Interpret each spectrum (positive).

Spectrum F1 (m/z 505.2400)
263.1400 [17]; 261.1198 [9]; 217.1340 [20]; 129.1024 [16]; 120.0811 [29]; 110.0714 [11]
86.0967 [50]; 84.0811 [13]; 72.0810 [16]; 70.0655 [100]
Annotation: Composition C23H33N6O7+; not identified further. Estimated probability 1.00. tR 3.3 min.
Annotated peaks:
263.1400: C14H19N2O3+
261.1198: C9H17N4O5+
217.1340: C13H17N2O+
129.1024: C6H13N2O+
120.0811: C8H10N+
110.0714: C5H8N3+
86.0967: C5H12N+
84.0811: C5H10N+
72.0810: C4H10N+
70.0655: C4H8N+

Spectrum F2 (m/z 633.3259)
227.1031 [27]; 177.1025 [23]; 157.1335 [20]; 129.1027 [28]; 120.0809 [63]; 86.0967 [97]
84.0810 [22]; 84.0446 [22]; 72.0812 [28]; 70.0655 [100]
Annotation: C30H45N6O9+; most likely C30H44N6O9 as [M+H]+. No structure assigned. Estimated probability 0.95. tR 3.0 min.
Chance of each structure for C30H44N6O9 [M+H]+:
CC(C)CC(N)C(=O)NC(C)C(=O)NCC(=O)NC(Cc1ccccc1)C(=O)NC(CCC(=O)O)C(=O)N1CCCC1C(=O)O (in silico), p=0.11
something else, p=0.89
Annotated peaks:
227.1031: C10H15N2O4+
177.1025: C10H13N2O+
157.1335: C8H17N2O+
129.1027: C6H13N2O+
120.0809: C8H10N+
86.0967: C5H12N+
84.0810: C5H10N+
84.0446: C4H6NO+
72.0812: C4H10N+
70.0655: C4H8N+

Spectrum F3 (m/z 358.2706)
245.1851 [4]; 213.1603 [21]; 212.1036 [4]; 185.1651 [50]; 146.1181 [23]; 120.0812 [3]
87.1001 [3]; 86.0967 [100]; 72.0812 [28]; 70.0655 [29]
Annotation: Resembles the [M+H]+ spectrum of H-Leu-Ile-OH (CCC(C)C(NC(=O)C(N)CC(C)C)C(=O)O, m/z 245.1860); the precursor differs by +C6H11NO. Ion C18H36N3O4+, neutral C18H35N3O4. The formula is firmer than the structure. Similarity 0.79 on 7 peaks. tR 3.5 min.
Annotated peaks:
185.1651: C10H21N2O+ (loss of C8H15NO3)
146.1181: C7H16NO2+
120.0812: C8H10N+
86.0967: C5H12N+
72.0812: C4H10N+
70.0655: C4H8N+

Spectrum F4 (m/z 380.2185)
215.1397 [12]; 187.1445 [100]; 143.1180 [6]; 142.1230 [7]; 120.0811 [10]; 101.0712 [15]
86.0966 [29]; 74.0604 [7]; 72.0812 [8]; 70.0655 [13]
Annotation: C19H30N3O5+; most likely C19H29N3O5 as [M+H]+. No structure assigned. Estimated probability 1.00. tR 2.8 min.
Chance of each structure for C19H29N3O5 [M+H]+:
Thr-Ile-Phe, CCC(C)C(NC(=O)C(N)C(C)O)C(=O)NC(Cc1ccccc1)C(=O)O, p=0.44
Thr-Leu-Phe, CC(C)CC(NC(=O)C(N)C(C)O)C(=O)NC(Cc1ccccc1)C(=O)O, p=0.07
something else, p=0.49
Annotated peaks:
215.1397: C10H19N2O3+ (loss of C9H11NO2)
187.1445: C9H19N2O2+ (loss of C10H11NO3)
143.1180: C7H15N2O+
142.1230: C8H16NO+
120.0811: C8H10N+
101.0712: C4H9N2O+
86.0966: C5H12N+
74.0604: C3H8NO+
72.0812: C4H10N+
70.0655: C4H8N+

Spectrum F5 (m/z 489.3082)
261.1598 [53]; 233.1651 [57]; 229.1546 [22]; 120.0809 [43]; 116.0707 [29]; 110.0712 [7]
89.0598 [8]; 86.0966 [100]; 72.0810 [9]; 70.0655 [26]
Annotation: C26H41N4O5+; most likely C26H40N4O5 as [M+H]+. No structure assigned. Estimated probability 0.98. tR 3.5 min.
Chance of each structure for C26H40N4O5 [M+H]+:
CCC(C)C(N)C(=O)NC(Cc1ccccc1)C(=O)NC(C(=O)N1CCCC1C(=O)O)C(C)CC (in silico), p=0.09
CCC(C)C(N)C(=O)NC(Cc1ccccc1)C(=O)NC(CC(C)C)C(=O)N1CCCC1C(=O)O (in silico), p=0.03
CCC(C)C(NC(=O)C(Cc1ccccc1)NC(=O)C(N)CC(C)C)C(=O)N1CCCC1C(=O)O (in silico), p=0.03
something else, p=0.85
Annotated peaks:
261.1598: C15H21N2O2+
233.1651: C14H21N2O+
229.1546: C11H21N2O3+
120.0809: C8H10N+
116.0707: C5H10NO2+
110.0712: C5H8N3+
86.0966: C5H12N+
72.0810: C4H10N+
70.0655: C4H8N+

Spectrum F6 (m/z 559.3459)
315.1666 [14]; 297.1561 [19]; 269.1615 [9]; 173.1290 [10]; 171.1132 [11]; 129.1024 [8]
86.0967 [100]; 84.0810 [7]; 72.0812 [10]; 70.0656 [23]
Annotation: C25H47N6O8+; most likely C25H46N6O8 as [M+H]+. No structure assigned. Estimated probability 0.98. tR 3.0 min.
Annotated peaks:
315.1666: C13H23N4O5+
297.1561: C13H21N4O4+
269.1615: C12H21N4O3+
173.1290: C8H17N2O2+
171.1132: C8H15N2O2+
129.1024: C6H13N2O+
86.0967: C5H12N+
84.0810: C5H10N+
72.0812: C4H10N+
70.0656: C4H8N+

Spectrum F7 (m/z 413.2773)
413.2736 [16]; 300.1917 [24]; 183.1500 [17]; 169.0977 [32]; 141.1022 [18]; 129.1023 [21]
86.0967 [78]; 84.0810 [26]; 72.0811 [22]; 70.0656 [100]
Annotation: C20H37N4O5+; most likely C20H36N4O5 as [M+H]+. No structure assigned. Estimated probability 0.96. tR 3.0 min.
Annotated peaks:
413.2736: C20H37N4O5+ (precursor)
300.1917: C14H26N3O4+ (loss of C6H11NO)
183.1500: C10H19N2O+
169.0977: C8H13N2O2+
141.1022: C7H13N2O+
129.1023: C6H13N2O+
86.0967: C5H12N+
84.0810: C5H10N+
72.0811: C4H10N+
70.0656: C4H8N+

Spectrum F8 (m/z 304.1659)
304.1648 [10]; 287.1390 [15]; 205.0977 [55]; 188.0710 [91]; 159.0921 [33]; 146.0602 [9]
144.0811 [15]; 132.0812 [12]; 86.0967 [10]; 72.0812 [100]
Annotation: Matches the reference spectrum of Val-trp. Formula C16H21N3O3, ion [M+H]+, structure c1(CC(NC(=O)C(N)C(C)C)C(=O)O)c[nH]c2ccccc12. tR 2.3 min.
Annotated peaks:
304.1648: C16H22N3O3+ (precursor)
287.1390: C16H19N2O3+ (loss of NH3)
205.0977: C11H13N2O2+ (piece *NC(Cc1c[nH]c2ccccc12)C(=O)O)
188.0710: C11H10NO2+ (piece *C(Cc1c[nH]c2ccccc12)C(=O)O)
159.0921: C10H11N2+ tryptophan immonium
146.0602: C9H8NO+ (loss of C7H14N2O2)
144.0811: C10H10N+ (loss of C6H12N2O3)
132.0812: C9H10N+ (piece *Cc1c[nH]c2ccccc12)
86.0967: C5H12N+
72.0812: C4H10N+ valine immonium

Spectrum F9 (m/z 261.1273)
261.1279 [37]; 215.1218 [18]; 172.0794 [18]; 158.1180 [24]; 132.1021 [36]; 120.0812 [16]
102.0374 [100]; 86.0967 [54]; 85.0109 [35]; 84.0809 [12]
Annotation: C11H21N2O3S+; most likely C11H20N2O3S as [M+H]+. No structure assigned. Estimated probability 0.98. tR 2.5 min.
Annotated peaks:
261.1279: C11H21N2O3S+ (precursor)
215.1218: C10H19N2OS+ (loss of CH2O2)
172.0794: C8H14NOS+ (loss of C3H7NO2)
158.1180: C8H16NO2+ (loss of C3H5NOS)
132.1021: C6H14NO2+ (loss of C5H7NOS)
120.0812: C8H10N+ (loss of C3H11NO3S)
102.0374: C4H8NS+ (loss of C7H13NO3)
86.0967: C5H12N+ (loss of C6H9NO3S)
85.0109: C4H5S+ (loss of C7H16N2O3)
84.0809: C5H10N+ (loss of C6H11NO3S)

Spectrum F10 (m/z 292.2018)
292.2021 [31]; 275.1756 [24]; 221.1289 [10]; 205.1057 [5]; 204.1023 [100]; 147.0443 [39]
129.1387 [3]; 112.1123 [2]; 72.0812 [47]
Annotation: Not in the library, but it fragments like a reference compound (NCCCCNCCCNC(=O)C=Cc1ccccc1) offset by +15.9949 = +O. That gives C16H25N3O2 ([M+H]+). Suggests an extra oxygen (hydroxylated or oxidized form). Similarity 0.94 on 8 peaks. tR 2.9 min.
Annotated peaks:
292.2021: C16H26N3O2+ (precursor)
275.1756: C16H23N2O2+ (loss of NH3)
221.1289: C12H17N2O2+ (loss of C4H9N)
204.1023: C12H14NO2+ (loss of C4H12N2)
147.0443: C9H7O2+ (loss of C7H19N3)
112.1123: C7H14N+ (loss of C9H12N2O2)
72.0812: C4H10N+

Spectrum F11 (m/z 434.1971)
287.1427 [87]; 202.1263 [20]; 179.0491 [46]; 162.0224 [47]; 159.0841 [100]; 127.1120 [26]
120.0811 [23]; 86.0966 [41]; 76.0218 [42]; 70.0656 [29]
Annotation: C18H32N3O7S+; most likely C18H31N3O7S as [M+H]+. No structure assigned. Estimated probability 0.96. tR 3.2 min.
Chance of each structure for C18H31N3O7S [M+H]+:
CCCCCC(=O)CCSCC(NC(=O)CCC(N)C(=O)O)C(=O)NCC(=O)O (in silico), p=0.21
something else, p=0.79
Annotated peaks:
287.1427: C13H23N2O3S+ (loss of C5H9NO4)
202.1263: C10H20NOS+
162.0224: C5H8NO3S+
159.0841: C8H15OS+
127.1120: C8H15O+
120.0811: C8H10N+
86.0966: C5H12N+
76.0218: C2H6NS+
70.0656: C4H8N+

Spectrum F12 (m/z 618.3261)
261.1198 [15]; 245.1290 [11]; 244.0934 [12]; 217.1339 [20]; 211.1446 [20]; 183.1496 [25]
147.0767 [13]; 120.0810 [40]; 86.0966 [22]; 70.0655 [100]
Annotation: C29H44N7O8+; most likely C29H43N7O8 as [M+H]+. No structure assigned. Estimated probability 0.94. tR 2.7 min.
Chance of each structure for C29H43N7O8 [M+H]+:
CC(C)CC(N)C(=O)N1CCCC1C(=O)NC(Cc1ccccc1)C(=O)NC(CC(N)=O)C(=O)NC(CCC(N)=O)C(=O)O (in silico), p=0.08
CCC(C)C(N)C(=O)N1CCCC1C(=O)NC(Cc1ccccc1)C(=O)NC(CC(N)=O)C(=O)NC(CCC(N)=O)C(=O)O (in silico), p=0.03
something else, p=0.89
Annotated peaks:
261.1198: C9H17N4O5+
245.1290: C14H17N2O2+
244.0934: C9H14N3O5+
217.1339: C13H17N2O+
211.1446: C11H19N2O2+
183.1496: C10H19N2O+
147.0767: C5H11N2O3+
120.0810: C8H10N+
86.0966: C5H12N+
70.0655: C4H8N+

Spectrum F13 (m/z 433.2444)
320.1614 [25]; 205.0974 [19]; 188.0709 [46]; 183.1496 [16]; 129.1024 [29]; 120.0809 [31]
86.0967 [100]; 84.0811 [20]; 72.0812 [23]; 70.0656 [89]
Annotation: C22H33N4O5+; most likely C22H32N4O5 as [M+H]+. No structure assigned. Estimated probability 0.95. tR 3.0 min.
Chance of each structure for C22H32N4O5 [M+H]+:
CCC(C)C(N)C(=O)N1CCCC1C(=O)NC(Cc1ccccc1)C(=O)NCC(=O)O (in silico), p=0.13
CC(C)CC(N)C(=O)N1CCCC1C(=O)NC(Cc1ccccc1)C(=O)NCC(=O)O (in silico), p=0.07
something else, p=0.80
Annotated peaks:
320.1614: C16H22N3O4+ (loss of C6H11NO)
205.0974: C11H13N2O2+
188.0709: C11H10NO2+
183.1496: C10H19N2O+
129.1024: C6H13N2O+
120.0809: C8H10N+
86.0967: C5H12N+
84.0811: C5H10N+
72.0812: C4H10N+
70.0656: C4H8N+

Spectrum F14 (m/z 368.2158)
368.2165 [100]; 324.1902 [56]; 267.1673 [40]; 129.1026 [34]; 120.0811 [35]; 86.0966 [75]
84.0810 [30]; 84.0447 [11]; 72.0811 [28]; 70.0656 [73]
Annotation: C16H31N3NaO5+; most likely C16H31N3O5 as [M+Na]+. No structure assigned. Estimated probability 0.91. tR 2.9 min.
Annotated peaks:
368.2165: C16H31N3NaO5+ (precursor)
324.1902: C14H27N3NaO4+ (loss of C2H4O)
129.1026: C6H13N2O+
120.0811: C8H10N+
86.0966: C5H12N+
84.0810: C5H10N+
84.0447: C4H6NO+
72.0811: C4H10N+
70.0656: C4H8N+

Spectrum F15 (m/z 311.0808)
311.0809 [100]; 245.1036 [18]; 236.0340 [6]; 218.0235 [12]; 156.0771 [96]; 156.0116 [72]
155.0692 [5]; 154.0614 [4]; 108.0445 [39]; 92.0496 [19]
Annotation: [M+H]+, C12H14N4O4S, COc1cc(NS(=O)(=O)c2ccc(N)cc2)nc(OC)n1, Sulfadimethoxine [level 2] Could also be Sulfadoxine (COc1ncnc(NS(=O)(=O)c2ccc(N)cc2)c1OC). tR 3.6 min.
Annotated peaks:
311.0809: C12H15N4O4S+ (precursor)
245.1036: C12H13N4O2+ (loss of H2O2S)
218.0235: C6H8N3O4S+ (loss of C6H7N)
156.0771: C6H10N3O2+ (loss of C6H5NO2S)
156.0116: C6H6NO2S+ (loss of C6H9N3O2)
154.0614: C6H8N3O2+ (loss of C6H7NO2S)
108.0445: C6H6NO+
92.0496: C6H6N+

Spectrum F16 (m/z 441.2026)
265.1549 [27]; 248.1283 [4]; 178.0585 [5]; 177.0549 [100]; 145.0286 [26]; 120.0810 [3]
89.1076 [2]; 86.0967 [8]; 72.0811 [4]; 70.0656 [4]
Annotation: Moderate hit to Diferuloyl putrescine, COc1cc(C=CC(=O)NCCCCNC(=O)C=Cc2ccc(O)c(OC)c2)ccc1O; C24H28N2O6 as [M+H]+. The formula is firmer than the structure. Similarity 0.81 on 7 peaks. tR 3.5 min.
Annotated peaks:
265.1549: C14H21N2O3+ (loss of C10H8O3)
248.1283: C14H18NO3+ (loss of C10H11NO3)
177.0549: C10H9O3+
145.0286: C9H5O2+

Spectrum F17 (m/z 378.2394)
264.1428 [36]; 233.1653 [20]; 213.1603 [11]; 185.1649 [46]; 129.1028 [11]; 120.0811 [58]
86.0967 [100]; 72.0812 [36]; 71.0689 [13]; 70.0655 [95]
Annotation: C20H32N3O4+; most likely C20H31N3O4 as [M+H]+. No structure assigned. Estimated probability 0.96. tR 3.0 min.
Chance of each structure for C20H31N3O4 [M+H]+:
Ile-Phe-Val, CCC(C)C(N)C(=O)NC(Cc1ccccc1)C(=O)NC(C(=O)O)C(C)C, p=0.23
Leu-Phe-Val, CC(C)CC(N)C(=O)NC(Cc1ccccc1)C(=O)NC(C(=O)O)C(C)C, p=0.05
Leu-Val-Phe, CC(C)CC(N)C(=O)NC(C(=O)NC(Cc1ccccc1)C(=O)O)C(C)C, p=0.04
something else, p=0.68
Annotated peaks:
233.1653: C14H21N2O+ (loss of C6H11NO3)
213.1603: C11H21N2O2+ (loss of C9H11NO2)
185.1649: C10H21N2O+ (loss of C10H11NO3)
129.1028: C6H13N2O+
120.0811: C8H10N+
86.0967: C5H12N+
72.0812: C4H10N+
70.0655: C4H8N+

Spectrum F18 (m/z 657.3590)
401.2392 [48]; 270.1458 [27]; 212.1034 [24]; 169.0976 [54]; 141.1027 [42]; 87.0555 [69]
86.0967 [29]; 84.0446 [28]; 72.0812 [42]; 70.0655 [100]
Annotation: C28H49N8O10+; most likely C28H48N8O10 as [M+H]+. No structure assigned. Estimated probability 0.98. tR 2.3 min.
Annotated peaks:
212.1034: C9H14N3O3+
169.0976: C8H13N2O2+
141.1027: C7H13N2O+
87.0555: C3H7N2O+
86.0967: C5H12N+
84.0446: C4H6NO+
72.0812: C4H10N+
70.0655: C4H8N+

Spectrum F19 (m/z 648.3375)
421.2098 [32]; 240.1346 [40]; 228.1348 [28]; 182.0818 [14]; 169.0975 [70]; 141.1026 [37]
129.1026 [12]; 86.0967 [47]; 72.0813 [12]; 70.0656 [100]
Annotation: C30H46N7O9+; most likely C30H45N7O9 as [M+H]+. No structure assigned. Likely class: Polypeptides. Estimated probability 0.92. tR 2.5 min.
Chance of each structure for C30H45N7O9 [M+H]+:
CC(C)CC(N)C(=O)NC(CC(N)=O)C(=O)N1CCCC1C(=O)NC(C)C(=O)NC(C)C(=O)NC(Cc1ccc(O)cc1)C(=O)O (in silico), p=0.15
something else, p=0.85
Annotated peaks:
421.2098: C20H29N4O6+
240.1346: C11H18N3O3+
228.1348: C10H18N3O3+
182.0818: C9H12NO3+
169.0975: C8H13N2O2+
141.1026: C7H13N2O+
129.1026: C6H13N2O+
86.0967: C5H12N+
72.0813: C4H10N+
70.0656: C4H8N+

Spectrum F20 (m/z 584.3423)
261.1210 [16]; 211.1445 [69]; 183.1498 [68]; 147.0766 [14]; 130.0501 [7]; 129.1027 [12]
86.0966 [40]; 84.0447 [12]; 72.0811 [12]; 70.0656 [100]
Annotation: C26H46N7O8+; most likely C26H45N7O8 as [M+H]+. No structure assigned. Likely class: Polypeptides. Estimated probability 0.96. tR 2.3 min.
Annotated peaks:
211.1445: C11H19N2O2+
183.1498: C10H19N2O+
147.0766: C5H11N2O3+
130.0501: C5H8NO3+
129.1027: C6H13N2O+
86.0966: C5H12N+
84.0447: C4H6NO+
72.0811: C4H10N+
70.0656: C4H8N+

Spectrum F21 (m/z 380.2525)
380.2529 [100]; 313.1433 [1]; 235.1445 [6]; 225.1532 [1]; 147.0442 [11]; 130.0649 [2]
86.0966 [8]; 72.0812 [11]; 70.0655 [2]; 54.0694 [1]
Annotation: C18H35N3NaO4+; most likely C18H35N3O4 as [M+Na]+. No structure assigned. Another ion of the same compound would help confirm this. Estimated probability 0.93. tR 3.5 min.
Annotated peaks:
380.2529: C18H35N3NaO4+ (precursor)
147.0442: C9H7O2+
130.0649: C9H8N+
86.0966: C5H12N+
72.0812: C4H10N+
70.0655: C4H8N+

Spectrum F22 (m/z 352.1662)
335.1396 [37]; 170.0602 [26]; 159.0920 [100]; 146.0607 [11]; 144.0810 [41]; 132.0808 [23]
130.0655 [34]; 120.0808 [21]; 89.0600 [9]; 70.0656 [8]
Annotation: Level 2: Trp-Phe | C20H21N3O3 | [M+H]+ | c1ccccc1CC(NC(=O)C(N)Cc1c[nH]c2ccccc12)C(=O)O. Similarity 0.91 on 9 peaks. tR 3.1 min.
Annotated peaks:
335.1396: C20H19N2O3+ (loss of NH3)
170.0602: C11H8NO+ (loss of C9H14N2O2)
159.0920: C10H11N2+ tryptophan immonium
146.0607: C9H8NO+
144.0810: C10H10N+
132.0808: C9H10N+ (piece *Cc1c[nH]c2ccccc12)
130.0655: C9H8N+ indolylmethyl (quinolinium)
120.0808: C8H10N+ phenylalanine immonium

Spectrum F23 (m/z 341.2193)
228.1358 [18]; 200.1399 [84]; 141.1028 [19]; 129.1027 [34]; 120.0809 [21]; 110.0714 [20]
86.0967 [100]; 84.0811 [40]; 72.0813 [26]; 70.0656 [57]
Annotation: Composition C16H29N4O4+; not identified further. Estimated probability 0.93. tR 2.3 min.
Annotated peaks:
200.1399: C9H18N3O2+ (loss of C7H11NO2)
141.1028: C7H13N2O+
129.1027: C6H13N2O+
120.0809: C8H10N+
110.0714: C5H8N3+
86.0967: C5H12N+
84.0811: C5H10N+
72.0813: C4H10N+
70.0656: C4H8N+

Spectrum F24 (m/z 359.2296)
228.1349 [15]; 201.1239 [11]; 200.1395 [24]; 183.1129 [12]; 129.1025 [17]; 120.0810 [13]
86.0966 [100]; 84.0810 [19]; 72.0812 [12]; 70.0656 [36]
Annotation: C16H31N4O5+; most likely C16H30N4O5 as [M+H]+. No structure assigned. Estimated probability 0.93. tR 2.7 min.
Annotated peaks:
228.1349: C10H18N3O3+ (loss of C6H13NO2)
201.1239: C9H17N2O3+ (loss of C7H14N2O2)
200.1395: C9H18N3O2+ (loss of C7H13NO3)
183.1129: C9H15N2O2+ (loss of C7H16N2O3)
129.1025: C6H13N2O+
120.0810: C8H10N+
86.0966: C5H12N+
84.0810: C5H10N+
72.0812: C4H10N+
70.0656: C4H8N+

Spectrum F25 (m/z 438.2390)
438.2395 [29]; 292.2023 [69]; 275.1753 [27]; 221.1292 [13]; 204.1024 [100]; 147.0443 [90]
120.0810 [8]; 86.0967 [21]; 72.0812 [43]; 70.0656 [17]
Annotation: Formula C25H31N3O4, ion [M+H]+. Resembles Dicoumaroyl Spermidine (O=C(C=Cc1ccc(O)cc1)NCCCCNCCCNC(=O)C=Cc1ccc(O)cc1) but not peak for peak; possibly an isomer. tR 2.9 min.
Annotated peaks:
438.2395: C25H32N3O4+ (precursor)
292.2023: C16H26N3O2+ (loss of C9H6O2)
275.1753: C16H23N2O2+ (loss of C9H9NO2)
221.1292: C12H17N2O2+
204.1024: C12H14NO2+
147.0443: C9H7O2+
72.0812: C4H10N+

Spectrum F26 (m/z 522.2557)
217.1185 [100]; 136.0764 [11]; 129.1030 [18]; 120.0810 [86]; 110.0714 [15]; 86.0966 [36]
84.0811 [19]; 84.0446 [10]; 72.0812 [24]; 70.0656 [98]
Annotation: C24H36N5O8+; most likely C24H35N5O8 as [M+H]+. No structure assigned. Likely class: Polypeptides. Estimated probability 0.98. tR 2.4 min.
Annotated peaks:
217.1185: C9H17N2O4+
136.0764: C8H10NO+
129.1030: C6H13N2O+
120.0810: C8H10N+
110.0714: C5H8N3+
86.0966: C5H12N+
84.0811: C5H10N+
84.0446: C4H6NO+
72.0812: C4H10N+
70.0656: C4H8N+

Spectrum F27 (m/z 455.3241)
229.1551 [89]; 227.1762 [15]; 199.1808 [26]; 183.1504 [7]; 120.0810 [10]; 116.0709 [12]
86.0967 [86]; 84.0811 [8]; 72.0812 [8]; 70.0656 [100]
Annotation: Composition C23H43N4O5+; not identified further. Estimated probability 1.00. tR 3.3 min.
Annotated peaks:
229.1551: C11H21N2O3+
227.1762: C12H23N2O2+
199.1808: C11H23N2O+
183.1504: C10H19N2O+
120.0810: C8H10N+
116.0709: C5H10NO2+
86.0967: C5H12N+
84.0811: C5H10N+
72.0812: C4H10N+
70.0656: C4H8N+

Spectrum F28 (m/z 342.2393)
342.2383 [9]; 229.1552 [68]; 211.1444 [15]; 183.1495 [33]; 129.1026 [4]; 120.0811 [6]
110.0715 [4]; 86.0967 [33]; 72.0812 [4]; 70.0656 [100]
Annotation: Neutral formula C17H31N3O4 ([M+H]+); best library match diprotin A, SMILES CCC(C)C(N)C(=O)N1CCCC1C(=O)NC(C(=O)O)C(C)CC. Stereochemistry is not determined. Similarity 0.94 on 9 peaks. tR 2.8 min.
Annotated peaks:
342.2383: C17H32N3O4+ (precursor)
229.1552: C11H21N2O3+ (loss of C6H11NO)
211.1444: C11H19N2O2+ (loss of C6H13NO2)
183.1495: C10H19N2O+ (loss of C7H13NO3)
129.1026: C6H13N2O+
86.0967: C5H12N+
72.0812: C4H10N+
70.0656: C4H8N+

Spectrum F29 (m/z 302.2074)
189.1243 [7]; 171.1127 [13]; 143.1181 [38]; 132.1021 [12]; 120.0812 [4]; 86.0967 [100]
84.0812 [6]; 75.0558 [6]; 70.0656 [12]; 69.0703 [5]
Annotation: C14H28N3O4+; most likely C14H27N3O4 as [M+H]+. No structure assigned. Estimated probability 1.00. tR 2.7 min.
Annotated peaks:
189.1243: C8H17N2O3+ (loss of C6H11NO)
171.1127: C8H15N2O2+ (loss of C6H13NO2)
143.1181: C7H15N2O+ (loss of C7H13NO3)
132.1021: C6H14NO2+ (loss of C8H14N2O2)
120.0812: C8H10N+ (loss of C6H18N2O4)
86.0967: C5H12N+
84.0812: C5H10N+
75.0558: C2H7N2O+
70.0656: C4H8N+
69.0703: C5H9+

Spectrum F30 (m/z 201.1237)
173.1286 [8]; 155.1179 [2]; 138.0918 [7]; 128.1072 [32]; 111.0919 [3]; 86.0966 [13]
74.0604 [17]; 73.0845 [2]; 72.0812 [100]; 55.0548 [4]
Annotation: Composition C9H17N2O3+; not identified further. Likely class: Carboxylic acids and derivatives. Estimated probability 1.00. tR 2.3 min.
Chance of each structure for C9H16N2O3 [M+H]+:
3-[(1R)-1-hydroxyethyl]-6-propan-2-ylpiperazine-2,5-dione, CC(C)C1NC(=O)C(C(C)O)NC1=O, p=0.18
something else, p=0.82
Annotated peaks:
173.1286: C8H17N2O2+ (loss of CO)
138.0918: C8H12NO+ (loss of CH5NO2)
128.1072: C7H14NO+ (loss of C2H3NO2)
86.0966: C5H12N+ (loss of C4H5NO3)
74.0604: C3H8NO+ (loss of C6H9NO2)
72.0812: C4H10N+ (loss of C5H7NO3)

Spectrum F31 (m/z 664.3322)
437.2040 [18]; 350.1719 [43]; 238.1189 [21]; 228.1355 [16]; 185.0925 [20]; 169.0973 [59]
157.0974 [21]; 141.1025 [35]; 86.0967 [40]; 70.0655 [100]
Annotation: C30H46N7O10+; most likely C30H45N7O10 as [M+H]+. No structure assigned. Likely class: Polypeptides. Estimated probability 0.92. tR 2.4 min.
Chance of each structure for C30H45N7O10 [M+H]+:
CC(C)CC(N)C(=O)NC(CC(N)=O)C(=O)NC(CO)C(=O)N1CCCC1C(=O)NC(C)C(=O)NC(Cc1ccc(O)cc1)C(=O)O (in silico), p=0.17
something else, p=0.83
Annotated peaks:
437.2040: C20H29N4O7+
238.1189: C11H16N3O3+
228.1355: C10H18N3O3+
185.0925: C8H13N2O3+
169.0973: C8H13N2O2+
157.0974: C7H13N2O2+
141.1025: C7H13N2O+
86.0967: C5H12N+
70.0655: C4H8N+

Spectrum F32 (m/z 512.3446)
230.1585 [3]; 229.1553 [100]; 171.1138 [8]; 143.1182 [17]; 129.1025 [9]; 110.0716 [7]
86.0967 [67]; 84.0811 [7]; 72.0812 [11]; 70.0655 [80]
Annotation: Composition C25H46N5O6+; not identified further. Estimated probability 0.99. tR 3.6 min.
Annotated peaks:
229.1553: C11H21N2O3+
171.1138: C8H15N2O2+
143.1182: C7H15N2O+
129.1025: C6H13N2O+
110.0716: C5H8N3+
86.0967: C5H12N+
84.0811: C5H10N+
72.0812: C4H10N+
70.0655: C4H8N+

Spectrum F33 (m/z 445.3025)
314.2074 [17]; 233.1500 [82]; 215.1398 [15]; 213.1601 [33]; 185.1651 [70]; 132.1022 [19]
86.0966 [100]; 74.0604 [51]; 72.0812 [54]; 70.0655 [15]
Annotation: C21H41N4O6+; most likely C21H40N4O6 as [M+H]+. No structure assigned. Estimated probability 0.99. tR 3.0 min.
Annotated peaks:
314.2074: C15H28N3O4+ (loss of C6H13NO2)
233.1500: C10H21N2O4+
215.1398: C10H19N2O3+
213.1601: C11H21N2O2+
185.1651: C10H21N2O+
132.1022: C6H14NO2+
86.0966: C5H12N+
74.0604: C3H8NO+
72.0812: C4H10N+
70.0655: C4H8N+

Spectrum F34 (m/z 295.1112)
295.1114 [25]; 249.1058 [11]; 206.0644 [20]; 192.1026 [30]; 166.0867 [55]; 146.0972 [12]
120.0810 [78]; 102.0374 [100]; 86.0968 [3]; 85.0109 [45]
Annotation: C14H19N2O3S+; most likely C14H18N2O3S as [M+H]+. No structure assigned. Likely class: Carboxylic acids and derivatives. Estimated probability 0.92. tR 3.1 min.
Chance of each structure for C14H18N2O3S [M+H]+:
CC1NC(C(=O)NC(Cc2ccccc2)C(=O)O)CS1, p=0.20
something else, p=0.80
Annotated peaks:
295.1114: C14H19N2O3S+ (precursor)
249.1058: C13H17N2OS+ (loss of CH2O2)
206.0644: C11H12NOS+ (loss of C3H7NO2)
192.1026: C11H14NO2+ (loss of C3H5NOS)
166.0867: C9H12NO2+ (loss of C5H7NOS)
146.0972: C10H12N+ (loss of C4H7NO3S)
120.0810: C8H10N+ (loss of C6H9NO3S)
102.0374: C4H8NS+ (loss of C10H11NO3)
85.0109: C4H5S+

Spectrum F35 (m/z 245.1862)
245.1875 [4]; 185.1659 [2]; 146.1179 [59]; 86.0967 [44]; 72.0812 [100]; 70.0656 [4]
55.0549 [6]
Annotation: C12H25N2O3+; most likely C12H24N2O3 as [M+H]+. No structure assigned. Estimated probability 1.00. tR 2.6 min.
Annotated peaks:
245.1875: C12H25N2O3+ (precursor)
146.1179: C7H16NO2+ (loss of C5H9NO)
86.0967: C5H12N+ (loss of C7H13NO3)
72.0812: C4H10N+ (loss of C8H15NO3)
70.0656: C4H8N+ (loss of C8H17NO3)
55.0549: C4H7+ (loss of C8H18N2O3)

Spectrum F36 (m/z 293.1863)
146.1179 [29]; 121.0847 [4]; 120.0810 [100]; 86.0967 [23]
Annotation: C16H25N2O3+; most likely C16H24N2O3 as [M+H]+. No structure assigned. Likely class: Carboxylic acids and derivatives. Estimated probability 0.99. tR 3.3 min.
Chance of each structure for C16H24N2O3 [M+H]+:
COC(=O)C(CC(C)C)NC(=O)C(N)Cc1ccccc1, p=0.46
COC(=O)C(Cc1ccccc1)NC(=O)C(N)CC(C)C, p=0.07
CCC(C)C(NC(=O)C(N)Cc1ccccc1)C(=O)OC (in silico), p=0.03
something else, p=0.44
Annotated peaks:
146.1179: C7H16NO2+ (loss of C9H9NO)
120.0810: C8H10N+ (loss of C8H15NO3)
86.0967: C5H12N+

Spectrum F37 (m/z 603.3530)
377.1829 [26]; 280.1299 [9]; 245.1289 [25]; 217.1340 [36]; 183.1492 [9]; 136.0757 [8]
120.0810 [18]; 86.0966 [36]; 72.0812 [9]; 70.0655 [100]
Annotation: C30H47N6O7+; most likely C30H46N6O7 as [M+H]+. No structure assigned. Likely class: Polypeptides. Estimated probability 0.92. tR 3.2 min.
Annotated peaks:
377.1829: C18H25N4O5+
280.1299: C13H18N3O4+
245.1289: C14H17N2O2+
217.1340: C13H17N2O+
183.1492: C10H19N2O+
136.0757: C8H10NO+
120.0810: C8H10N+
86.0966: C5H12N+
72.0812: C4H10N+
70.0655: C4H8N+

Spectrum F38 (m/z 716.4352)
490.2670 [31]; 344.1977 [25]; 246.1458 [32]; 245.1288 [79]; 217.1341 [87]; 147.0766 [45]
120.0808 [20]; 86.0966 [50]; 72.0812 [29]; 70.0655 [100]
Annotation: C36H58N7O8+; most likely C36H57N7O8 as [M+H]+. No structure assigned. Estimated probability 0.93. tR 3.5 min.
Annotated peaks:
490.2670: C24H36N5O6+
344.1977: C19H26N3O3+
245.1288: C14H17N2O2+
217.1341: C13H17N2O+
147.0766: C5H11N2O3+
120.0808: C8H10N+
86.0966: C5H12N+
72.0812: C4H10N+
70.0655: C4H8N+

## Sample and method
Sample origin: Mus musculus
Acquired on: Q Exactive
Sample metadata: material: stomach; extract: methanol-water (1:1); method: reverse phase C18, positive ESI, Q Exactive
Title: ABX 3D Mouse Plates 1-16
Keywords: 3DMouse
